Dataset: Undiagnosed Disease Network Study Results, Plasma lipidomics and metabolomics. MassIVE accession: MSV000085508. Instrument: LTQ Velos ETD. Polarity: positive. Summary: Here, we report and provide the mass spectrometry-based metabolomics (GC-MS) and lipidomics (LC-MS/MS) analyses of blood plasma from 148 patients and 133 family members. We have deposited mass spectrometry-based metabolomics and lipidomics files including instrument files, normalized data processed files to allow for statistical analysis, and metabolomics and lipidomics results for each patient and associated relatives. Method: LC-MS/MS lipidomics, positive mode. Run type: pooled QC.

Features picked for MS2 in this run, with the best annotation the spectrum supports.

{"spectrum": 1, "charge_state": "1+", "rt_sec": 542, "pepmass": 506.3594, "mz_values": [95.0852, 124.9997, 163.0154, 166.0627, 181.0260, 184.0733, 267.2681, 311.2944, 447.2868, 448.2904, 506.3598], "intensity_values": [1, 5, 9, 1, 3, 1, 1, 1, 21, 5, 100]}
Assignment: Lipid LPC O-18:2 (C26H52NO6P, [M+H]+), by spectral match.
Fragment ions: m/z 124.9997 C2H6O4P+; m/z 163.0154 C5H8O4P+; m/z 181.0260 C5H10O5P+; m/z 184.0733 C5H15NO4P+; m/z 447.2868 C23H44O6P+ loss of C3H9N; m/z 506.3598 precursor

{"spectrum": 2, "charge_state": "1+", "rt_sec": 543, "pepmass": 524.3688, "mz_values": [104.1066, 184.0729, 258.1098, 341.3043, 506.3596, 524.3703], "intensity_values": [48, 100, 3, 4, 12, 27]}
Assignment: Level 3: LPC 18:0 | C26H54NO7P | [M+H]+. The spectrum gives chain length, not branching or attachment site.
Fragment ions: m/z 104.1066 C5H14NO+; m/z 184.0729 C5H15NO4P+; m/z 506.3596 C26H53NO6P+ loss of H2O; m/z 524.3703 precursor

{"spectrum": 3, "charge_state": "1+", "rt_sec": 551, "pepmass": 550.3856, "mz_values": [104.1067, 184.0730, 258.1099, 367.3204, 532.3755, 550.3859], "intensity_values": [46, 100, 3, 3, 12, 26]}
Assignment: lysophosphatidylcholine; LPC 20:1; C28H56NO7P; [M+H]+.
Fragment ions: m/z 104.1067 C5H14NO+; m/z 184.0730 C5H15NO4P+; m/z 532.3755 C28H55NO6P+ loss of H2O; m/z 550.3859 precursor

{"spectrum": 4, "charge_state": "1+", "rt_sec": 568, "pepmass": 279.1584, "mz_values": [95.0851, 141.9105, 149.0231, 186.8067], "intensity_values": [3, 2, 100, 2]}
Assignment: C16H23O4+; most likely C16H22O4 as [M+H]+. No structure assigned. Estimated probability 0.95.
Fragment ions: m/z 149.0231 C8H5O3+ loss of C8H18O
Chance of each structure for C16H22O4 [M+H]+: Dibutyl phthalate, CCCCOC(=O)c1ccccc1C(=O)OCCCC, p=0.30; Diisobutyl phthalate, CC(C)COC(=O)c1ccccc1C(=O)OCC(C)C, p=0.07; Octyl hydrogen phthalate, CCCCCCCCOC(=O)c1ccccc1C(=O)O, p=0.05; not listed, p=0.58

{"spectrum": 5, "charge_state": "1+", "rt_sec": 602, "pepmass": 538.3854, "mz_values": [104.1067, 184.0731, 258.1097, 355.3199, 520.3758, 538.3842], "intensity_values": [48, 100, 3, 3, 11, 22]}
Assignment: Fragments are those of a lysophosphatidylcholine. Mass fits LPC 19:0, C27H56NO7P, as [M+H]+.
Fragment ions: m/z 104.1067 C5H14NO+; m/z 184.0731 C5H15NO4P+; m/z 520.3758 C27H55NO6P+ loss of H2O; m/z 538.3842 precursor

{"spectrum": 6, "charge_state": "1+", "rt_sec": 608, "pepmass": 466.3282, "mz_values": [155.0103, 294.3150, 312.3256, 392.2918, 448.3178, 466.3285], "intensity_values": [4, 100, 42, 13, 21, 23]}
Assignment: C23H49NO6P+; most likely C23H48NO6P as [M+H]+. No structure assigned. Estimated probability 0.98.
Fragment ions: m/z 155.0103 C3H8O5P+; m/z 294.3150 C20H40N+ loss of C3H9O6P; m/z 312.3256 C20H42NO+ loss of C3H7O5P; m/z 392.2918 C20H43NO4P+ loss of C3H6O2; m/z 448.3178 C23H47NO5P+ loss of H2O; m/z 466.3285 precursor

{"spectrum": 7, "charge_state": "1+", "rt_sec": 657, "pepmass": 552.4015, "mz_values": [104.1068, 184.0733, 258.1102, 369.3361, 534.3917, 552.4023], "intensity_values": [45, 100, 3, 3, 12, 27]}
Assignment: [M+H]+ of LPC 20:0, C28H58NO7P (rule-based lipid annotation).
Fragment ions: m/z 104.1068 C5H14NO+; m/z 184.0733 C5H15NO4P+; m/z 534.3917 C28H57NO6P+ loss of H2O; m/z 552.4023 precursor

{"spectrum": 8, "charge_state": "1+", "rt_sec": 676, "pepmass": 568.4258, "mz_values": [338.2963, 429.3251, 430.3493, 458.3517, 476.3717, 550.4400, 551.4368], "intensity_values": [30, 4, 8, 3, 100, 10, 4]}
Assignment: No confident match or formula.
